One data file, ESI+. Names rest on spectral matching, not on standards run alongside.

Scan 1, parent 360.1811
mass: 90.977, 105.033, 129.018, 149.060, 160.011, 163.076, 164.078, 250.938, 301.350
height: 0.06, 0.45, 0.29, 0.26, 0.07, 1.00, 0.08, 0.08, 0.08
Ion C20H26NO5+, likely [M+NH4]+ of C20H22O5; structure open. Class: Benzene and substituted derivatives. Estimated probability 0.94. Elutes at 5 s.
Possible structures for C20H22O5 [M+NH4]+ (probability): Di(propylene glycol) dibenzoate, CC(COCC(C)OC(=O)c1ccccc1)OC(=O)c1ccccc1 (30%) | 2-(2-benzoyloxypropoxy)propyl benzoate, CC(COC(=O)c1ccccc1)OCC(C)OC(=O)c1ccccc1 (14%) | 3-(3-benzoyloxypropoxy)propyl benzoate, O=C(OCCCOCCCOC(=O)c1ccccc1)c1ccccc1 (8%) | 2-(1-benzoyloxypropan-2-yloxy)propyl benzoate, CC(COC(=O)c1ccccc1)OC(C)COC(=O)c1ccccc1 (7%) | none of these (41%)
Peak assignments: 105.033: C7H5O+ | 129.018: C5H5O4+ | 149.060: C9H9O2+ | 163.076: C10H11O2+

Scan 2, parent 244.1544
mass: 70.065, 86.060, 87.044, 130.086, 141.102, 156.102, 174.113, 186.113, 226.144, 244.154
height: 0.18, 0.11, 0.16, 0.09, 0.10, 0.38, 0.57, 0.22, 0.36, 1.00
Composition C12H22NO4+; not identified further. Estimated probability 0.98. Elutes at 24 s.
Peak assignments: 70.065: C4H8N+ | 86.060: C4H8NO+ | 87.044: C4H7O2+ | 130.086: C6H12NO2+ | 156.102: C8H14NO2+ | 174.113: C8H16NO3+ | 186.113: C9H16NO3+ | 226.144: C12H20NO3+ | 244.154: C12H22NO4+ precursor

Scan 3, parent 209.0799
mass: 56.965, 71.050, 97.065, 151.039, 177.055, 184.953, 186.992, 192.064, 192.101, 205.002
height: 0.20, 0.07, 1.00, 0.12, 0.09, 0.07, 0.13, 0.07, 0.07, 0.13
Composition C11H13O4+; not identified further. Estimated probability 0.99. Elutes at 25 s.
Peak assignments: 71.050: C4H7O+ | 97.065: C6H9O+ | 151.039: C8H7O3+ | 177.055: C10H9O3+

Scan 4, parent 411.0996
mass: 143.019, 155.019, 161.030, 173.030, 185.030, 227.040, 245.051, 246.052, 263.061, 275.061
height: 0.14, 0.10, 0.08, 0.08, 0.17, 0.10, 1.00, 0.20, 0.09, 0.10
No confident match or formula. Elutes at 17 s.

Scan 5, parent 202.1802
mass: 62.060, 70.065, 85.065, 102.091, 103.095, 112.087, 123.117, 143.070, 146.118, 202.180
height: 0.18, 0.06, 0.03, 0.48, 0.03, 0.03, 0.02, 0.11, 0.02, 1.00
Formula C11H23NO2, ion [M+H]+. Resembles 4-Hydroxy-1-(2-hydroxyethyl)-2,2,6,6-tetramethylpiperidine (CC1(C)CC(O)CC(C)(C)N1CCO) but not peak for peak; possibly an isomer. Elutes at 21 s.
Peak assignments: 62.060: C2H8NO+ | 85.065: C5H9O+ | 102.091: C5H12NO+ | 123.117: C9H15+ | 146.118: C7H16NO2+ | 202.180: C11H24NO2+ precursor

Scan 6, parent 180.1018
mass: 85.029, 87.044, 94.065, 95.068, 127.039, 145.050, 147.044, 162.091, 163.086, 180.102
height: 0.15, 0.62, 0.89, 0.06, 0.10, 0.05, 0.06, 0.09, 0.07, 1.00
Composition C10H14NO2+; not identified further. Estimated probability 0.99. Elutes at 21 s.
Peak assignments: 85.029: C4H5O2+ | 87.044: C4H7O2+ | 94.065: C6H8N+ | 162.091: C10H12NO+ | 180.102: C10H14NO2+ precursor

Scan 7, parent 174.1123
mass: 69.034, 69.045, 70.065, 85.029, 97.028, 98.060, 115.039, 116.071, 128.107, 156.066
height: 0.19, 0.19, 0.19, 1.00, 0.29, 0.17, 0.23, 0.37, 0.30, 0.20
Composition C8H16NO3+; not identified further. Estimated probability 0.96. Elutes at 20 s.
Peak assignments: 69.034: C4H5O+ | 70.065: C4H8N+ | 85.029: C4H5O2+ | 97.028: C5H5O2+ | 98.060: C5H8NO+ | 115.039: C5H7O3+ | 116.071: C5H10NO2+ | 128.107: C7H14NO+

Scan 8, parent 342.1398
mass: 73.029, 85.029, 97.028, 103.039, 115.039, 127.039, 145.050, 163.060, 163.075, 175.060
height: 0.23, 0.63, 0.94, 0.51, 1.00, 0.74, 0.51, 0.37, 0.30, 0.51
Ion C12H24NO10+, likely [M+NH4]+ of C12H20O10; structure open. Estimated probability 0.97. Elutes at 21 s.
Peak assignments: 73.029: C3H5O2+ | 85.029: C4H5O2+ | 97.028: C5H5O2+ | 103.039: C4H7O3+ | 115.039: C5H7O3+ | 127.039: C6H7O3+ | 145.050: C6H9O4+ | 163.060: C6H11O5+ | 163.075: C10H11O2+ | 175.060: C7H11O5+

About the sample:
Source: Homo sapiens
Mass spectrometer: Q Exactive
Material: oral cavity swab
Extract: ethanol-water (9:1)
Time: day 7
Method: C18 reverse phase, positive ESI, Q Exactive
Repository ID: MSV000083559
